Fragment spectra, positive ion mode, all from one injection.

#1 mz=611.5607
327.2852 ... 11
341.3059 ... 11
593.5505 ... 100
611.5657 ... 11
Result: Ion formula probably C38H75O5+. Eluted at 8.7 min.
Assigned peaks: 611.5657 = C38H75O5+ (precursor) | 593.5505 = C38H73O4+ (H2O lost) | 341.3059 = C21H41O3+

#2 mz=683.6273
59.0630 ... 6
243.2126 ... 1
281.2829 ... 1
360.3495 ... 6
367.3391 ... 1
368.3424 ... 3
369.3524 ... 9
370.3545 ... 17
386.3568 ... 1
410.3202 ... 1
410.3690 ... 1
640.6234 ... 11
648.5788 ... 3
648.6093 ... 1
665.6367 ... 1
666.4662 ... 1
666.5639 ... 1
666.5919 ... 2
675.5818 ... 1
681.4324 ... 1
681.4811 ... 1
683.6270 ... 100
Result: The ion is C41H83N2O5+. This ion alone may not settle the call. Estimated probability 0.95. Eluted at 9.3 min.
Assigned peaks: 683.6270 = C41H83N2O5+ (precursor) | 640.6234 = C40H82NO4+ (HNCO lost) | 369.3524 = C27H45+ | 360.3495 = C21H46NO3+ | 281.2829 = C19H37O+

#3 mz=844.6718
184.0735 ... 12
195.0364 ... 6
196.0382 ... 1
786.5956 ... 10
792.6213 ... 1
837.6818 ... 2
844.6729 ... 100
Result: Level 3: PC 40:1 | C48H94NO8P | [M+H]+. Eluted at 8.7 min.
Assigned peaks: 844.6729 = C48H95NO8P+ (precursor) | 786.5956 = C44H85NO8P+ (C4H10 lost) | 184.0735 = C5H15NO4P+

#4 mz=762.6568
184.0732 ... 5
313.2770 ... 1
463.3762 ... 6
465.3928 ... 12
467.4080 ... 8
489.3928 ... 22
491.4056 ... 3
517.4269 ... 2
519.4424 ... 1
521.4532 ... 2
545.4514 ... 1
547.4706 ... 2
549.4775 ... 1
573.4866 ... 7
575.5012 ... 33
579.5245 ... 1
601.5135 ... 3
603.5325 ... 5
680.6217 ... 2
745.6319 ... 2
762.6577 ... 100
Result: Lipid: TG 44:3 (C47H84O6, [M+NH4]+). Eluted at 9.4 min.
Assigned peaks: 762.6577 = C47H88NO6+ (precursor) | 745.6319 = C47H85O6+ (NH3 lost) | 680.6217 = C42H82NO5+ (C5H6O lost) | 603.5325 = C39H71O4+ | 575.5012 = C37H67O4+ | 573.4866 = C37H65O4+ | 547.4706 = C35H63O4+ | 521.4532 = C33H61O4+ | 519.4424 = C33H59O4+ | 517.4269 = C33H57O4+ | 489.3928 = C31H53O4+ | 467.4080 = C29H55O4+ | 465.3928 = C29H53O4+ | 463.3762 = C29H51O4+

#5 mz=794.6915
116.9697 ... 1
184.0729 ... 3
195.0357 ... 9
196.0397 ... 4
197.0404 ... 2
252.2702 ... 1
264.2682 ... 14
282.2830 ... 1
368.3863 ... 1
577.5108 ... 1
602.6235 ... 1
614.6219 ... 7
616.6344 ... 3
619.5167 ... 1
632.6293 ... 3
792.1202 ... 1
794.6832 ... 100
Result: Likely formula C48H93NO8 ([M+H-H2O]+, ion C48H92NO7+). Estimated probability 0.90. Eluted at 8.5 min.
Assigned peaks: 794.6832 = C48H92NO7+ (precursor) | 632.6293 = C46H80+• | 614.6219 = C42H80NO+ | 602.6235 = C41H80NO+ | 264.2682 = C18H34N+ | 252.2702 = C17H34N+ | 184.0729 = C9H12O4+•

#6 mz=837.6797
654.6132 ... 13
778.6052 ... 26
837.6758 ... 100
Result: Lipid SM 42:1;O2 (C47H95N2O6P, [M+Na]+); chains and positions are not fixed. Estimated probability 0.94. Eluted at 8.4 min.
Assigned peaks: 837.6758 = C47H95N2NaO6P+ (precursor) | 778.6052 = C44H86NNaO6P+ (C3H9N lost)

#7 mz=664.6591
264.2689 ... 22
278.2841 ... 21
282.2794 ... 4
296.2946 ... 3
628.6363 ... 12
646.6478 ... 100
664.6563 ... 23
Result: Likely formula C43H85NO3 ([M+H]+, ion C43H86NO3+). Class: Sphingolipids. Estimated probability 0.99. Eluted at 9.1 min.
Assigned peaks: 664.6563 = C43H86NO3+ (precursor) | 646.6478 = C43H84NO2+ (H2O lost) | 628.6363 = C43H82NO+ (2 H2O lost) | 278.2841 = C19H36N+ | 264.2689 = C18H34N+

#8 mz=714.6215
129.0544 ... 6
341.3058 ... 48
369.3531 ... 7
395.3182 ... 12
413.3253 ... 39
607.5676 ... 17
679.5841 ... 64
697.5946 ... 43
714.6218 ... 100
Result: The ion is C42H84NO7+. Class: Glycerolipids. Estimated probability 1.00. Eluted at 8.8 min.
Assigned peaks: 714.6218 = C42H84NO7+ (precursor) | 697.5946 = C42H81O7+ (NH3 lost) | 679.5841 = C42H79O6+ (H2O + NH3 lost) | 607.5676 = C39H75O4+ | 413.3253 = C24H45O5+ | 369.3531 = C27H45+ | 341.3058 = C21H41O3+ | 129.0544 = C6H9O3+

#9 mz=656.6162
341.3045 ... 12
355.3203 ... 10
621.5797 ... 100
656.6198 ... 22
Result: Ion formula probably C40H82NO5+. Eluted at 9.1 min.
Assigned peaks: 656.6198 = C40H82NO5+ (precursor) | 621.5797 = C40H77O4+ (H2O + NH3 lost) | 355.3203 = C22H43O3+ | 341.3045 = C21H41O3+

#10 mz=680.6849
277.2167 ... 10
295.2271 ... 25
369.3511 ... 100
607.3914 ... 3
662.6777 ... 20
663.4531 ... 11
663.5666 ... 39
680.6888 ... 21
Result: Likely formula C44H89NO3 ([M+H]+, ion C44H90NO3+). Class: Sphingolipids. Estimated probability 0.98. Eluted at 9.5 min.
Assigned peaks: 680.6888 = C44H90NO3+ (precursor) | 662.6777 = C44H88NO2+ (H2O lost) | 369.3511 = C27H45+

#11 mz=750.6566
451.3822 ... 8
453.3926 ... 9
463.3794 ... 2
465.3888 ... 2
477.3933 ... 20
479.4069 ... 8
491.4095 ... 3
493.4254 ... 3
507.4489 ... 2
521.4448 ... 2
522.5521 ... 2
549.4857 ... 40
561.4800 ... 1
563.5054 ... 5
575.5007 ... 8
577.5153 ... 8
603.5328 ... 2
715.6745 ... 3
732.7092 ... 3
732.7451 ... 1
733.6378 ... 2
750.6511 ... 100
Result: Level 3: TG 43:2 | C46H84O6 | [M+NH4]+. Eluted at 9.5 min.
Assigned peaks: 733.6378 = C46H85O6+ (NH3 lost) | 603.5328 = C39H71O4+ | 577.5153 = C37H69O4+ | 575.5007 = C37H67O4+ | 563.5054 = C36H67O4+ | 549.4857 = C35H65O4+ | 493.4254 = C31H57O4+ | 491.4095 = C31H55O4+ | 479.4069 = C30H55O4+ | 477.3933 = C30H53O4+ | 463.3794 = C29H51O4+ | 453.3926 = C28H53O4+

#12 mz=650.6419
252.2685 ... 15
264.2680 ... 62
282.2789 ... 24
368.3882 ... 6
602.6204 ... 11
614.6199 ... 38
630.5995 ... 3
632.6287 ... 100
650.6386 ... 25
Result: Fragments are those of a ceramide. Mass fits Cer 18:1;O2/24:0, C42H83NO3, as [M+H]+. Double-bond positions are not determined. Eluted at 9.0 min.
Assigned peaks: 650.6386 = C42H84NO3+ (precursor) | 614.6199 = C42H80NO+ (2 H2O lost) | 602.6204 = C41H80NO+ (CH4O2 lost) | 368.3882 = C24H50NO+ | 282.2789 = C18H36NO+ | 264.2680 = C18H34N+ | 252.2685 = C17H34N+

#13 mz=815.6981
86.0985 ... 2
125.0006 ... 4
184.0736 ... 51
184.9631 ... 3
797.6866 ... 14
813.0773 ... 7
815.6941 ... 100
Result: Lipid: SM 42:1;O2 (C47H95N2O6P, [M+H]+). Sum composition; the individual chains are not resolved. Eluted at 8.4 min.
Assigned peaks: 815.6941 = C47H96N2O6P+ (precursor) | 797.6866 = C47H94N2O5P+ (H2O lost) | 184.0736 = C5H15NO4P+ | 125.0006 = C2H6O4P+

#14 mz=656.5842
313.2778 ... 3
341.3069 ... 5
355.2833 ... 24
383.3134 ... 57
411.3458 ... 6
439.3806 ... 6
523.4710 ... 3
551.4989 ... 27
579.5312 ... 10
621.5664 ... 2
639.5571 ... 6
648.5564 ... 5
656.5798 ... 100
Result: Likely formula C39H74O6 ([M+NH4]+, ion C39H78NO6+). Class: Glycerolipids. Estimated probability 0.95. Eluted at 8.9 min.
Assigned peaks: 656.5798 = C39H78NO6+ (precursor) | 639.5571 = C39H75O6+ (NH3 lost) | 579.5312 = C37H71O4+ (C2H7NO2 lost) | 523.4710 = C33H63O4+ | 439.3806 = C27H51O4+ | 411.3458 = C25H47O4+ | 383.3134 = C23H43O4+ | 355.2833 = C21H39O4+ | 341.3069 = C21H41O3+

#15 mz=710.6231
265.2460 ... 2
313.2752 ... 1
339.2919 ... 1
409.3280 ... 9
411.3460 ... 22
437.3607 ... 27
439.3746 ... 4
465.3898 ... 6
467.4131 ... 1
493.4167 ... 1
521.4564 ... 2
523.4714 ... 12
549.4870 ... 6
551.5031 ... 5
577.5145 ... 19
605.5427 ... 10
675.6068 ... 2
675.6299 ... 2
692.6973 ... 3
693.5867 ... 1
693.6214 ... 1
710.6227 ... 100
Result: Level 4: C43H84NO6+. Eluted at 9.3 min.
Assigned peaks: 710.6227 = C43H84NO6+ (precursor) | 605.5427 = C38H71NO4+• | 551.5031 = C35H67O4+ | 549.4870 = C35H65O4+ | 523.4714 = C33H63O4+ | 521.4564 = C33H61O4+ | 467.4131 = C29H55O4+ | 437.3607 = C27H49O4+ | 411.3460 = C25H47O4+

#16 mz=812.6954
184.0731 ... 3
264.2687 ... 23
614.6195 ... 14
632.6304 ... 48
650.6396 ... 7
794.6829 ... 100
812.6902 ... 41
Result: Likely formula C48H93NO8 ([M+H]+, ion C48H94NO8+). Class: Sphingolipids. Estimated probability 1.00. Eluted at 8.5 min.
Assigned peaks: 812.6902 = C48H94NO8+ (precursor) | 794.6829 = C48H92NO7+ (H2O lost) | 632.6304 = C42H82NO2+ | 614.6195 = C42H80NO+ | 264.2687 = C18H34N+

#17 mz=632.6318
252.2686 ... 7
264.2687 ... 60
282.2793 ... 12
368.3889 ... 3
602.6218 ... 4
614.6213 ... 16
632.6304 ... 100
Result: The ion is C42H82NO2+. Class: Sphingolipids. Estimated probability 1.00. Eluted at 9.0 min.
Assigned peaks: 632.6304 = C42H82NO2+ (precursor) | 614.6213 = C42H80NO+ (H2O lost) | 602.6218 = C41H80NO+ (CH2O lost) | 368.3889 = C24H50NO+ | 282.2793 = C18H36NO+ | 264.2687 = C18H34N+ | 252.2686 = C17H34N+

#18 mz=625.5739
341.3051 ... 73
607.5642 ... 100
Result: Ion formula probably C39H77O5+. Eluted at 8.8 min.
Assigned peaks: 607.5642 = C39H75O4+ (H2O lost) | 341.3051 = C21H41O3+

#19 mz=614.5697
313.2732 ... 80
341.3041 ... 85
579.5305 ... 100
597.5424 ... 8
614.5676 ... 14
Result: Level 3: DG 16:0_18:0 | C37H72O5 | [M+NH4]+. Eluted at 8.4 min.
Assigned peaks: 614.5676 = C37H76NO5+ (precursor) | 597.5424 = C37H73O5+ (NH3 lost) | 341.3041 = C21H41O3+ | 313.2732 = C19H37O3+

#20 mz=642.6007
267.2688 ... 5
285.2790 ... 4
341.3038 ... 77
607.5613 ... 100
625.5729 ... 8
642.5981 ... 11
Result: [M+NH4]+ of DG 18:0_18:0, C39H76O5 (rule-based lipid annotation). Eluted at 8.8 min.
Assigned peaks: 642.5981 = C39H80NO5+ (precursor) | 625.5729 = C39H77O5+ (NH3 lost) | 341.3038 = C21H41O3+ | 285.2790 = C18H37O2+ | 267.2688 = C18H35O+

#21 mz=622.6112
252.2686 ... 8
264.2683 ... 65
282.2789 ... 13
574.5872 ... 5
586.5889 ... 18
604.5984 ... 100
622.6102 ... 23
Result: [M+H]+ of Cer 18:1;O2/22:0, C40H79NO3 (rule-based lipid annotation). Eluted at 8.5 min.
Assigned peaks: 622.6102 = C40H80NO3+ (precursor) | 586.5889 = C40H76NO+ (2 H2O lost) | 282.2789 = C18H36NO+ | 264.2683 = C18H34N+ | 252.2686 = C17H34N+

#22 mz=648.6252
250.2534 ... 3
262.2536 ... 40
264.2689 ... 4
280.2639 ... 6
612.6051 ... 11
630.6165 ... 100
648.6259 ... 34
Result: The ion is C42H82NO3+. Class: Sphingolipids. Estimated probability 1.00. Eluted at 8.7 min.
Assigned peaks: 648.6259 = C42H82NO3+ (precursor) | 630.6165 = C42H80NO2+ (H2O lost) | 612.6051 = C42H78NO+ (2 H2O lost) | 280.2639 = C18H34NO+ | 264.2689 = C18H34N+ | 262.2536 = C18H32N+

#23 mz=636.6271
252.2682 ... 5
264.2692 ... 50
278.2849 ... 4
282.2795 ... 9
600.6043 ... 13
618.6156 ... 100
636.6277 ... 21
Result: [M+H]+ of Cer 18:1;O2/23:0, C41H81NO3 (rule-based lipid annotation). Eluted at 8.7 min.
Assigned peaks: 636.6277 = C41H82NO3+ (precursor) | 618.6156 = C41H80NO2+ (H2O lost) | 600.6043 = C41H78NO+ (2 H2O lost) | 282.2795 = C18H36NO+ | 264.2692 = C18H34N+ | 252.2682 = C17H34N+

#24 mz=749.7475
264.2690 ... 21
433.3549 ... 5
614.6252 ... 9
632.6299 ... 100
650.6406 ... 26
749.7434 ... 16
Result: Lipid Cer 48:2;O2 (C48H93NO3, [M+NH4]+); chains and positions are not fixed. Estimated probability 0.91. Eluted at 9.0 min.
Assigned peaks: 749.7434 = C48H97N2O3+ (precursor) | 650.6406 = C42H84NO3+ (C6H13N lost) | 632.6299 = C42H82NO2+ | 264.2690 = C18H34N+

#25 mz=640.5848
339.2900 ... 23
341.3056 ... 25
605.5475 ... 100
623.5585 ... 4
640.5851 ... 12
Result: DG 18:0_18:1, C39H74O5, [M+NH4]+; diacylglycerol by its class-specific fragments. Eluted at 8.5 min.
Assigned peaks: 640.5851 = C39H78NO5+ (precursor) | 623.5585 = C39H75O5+ (NH3 lost) | 605.5475 = C39H73O4+ (H2O + NH3 lost) | 341.3056 = C21H41O3+ | 339.2900 = C21H39O3+

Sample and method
Organism: Homo sapiens
Method: positive mode QTOF
Clinical group: healthy control
Material: fasted plasma
Study: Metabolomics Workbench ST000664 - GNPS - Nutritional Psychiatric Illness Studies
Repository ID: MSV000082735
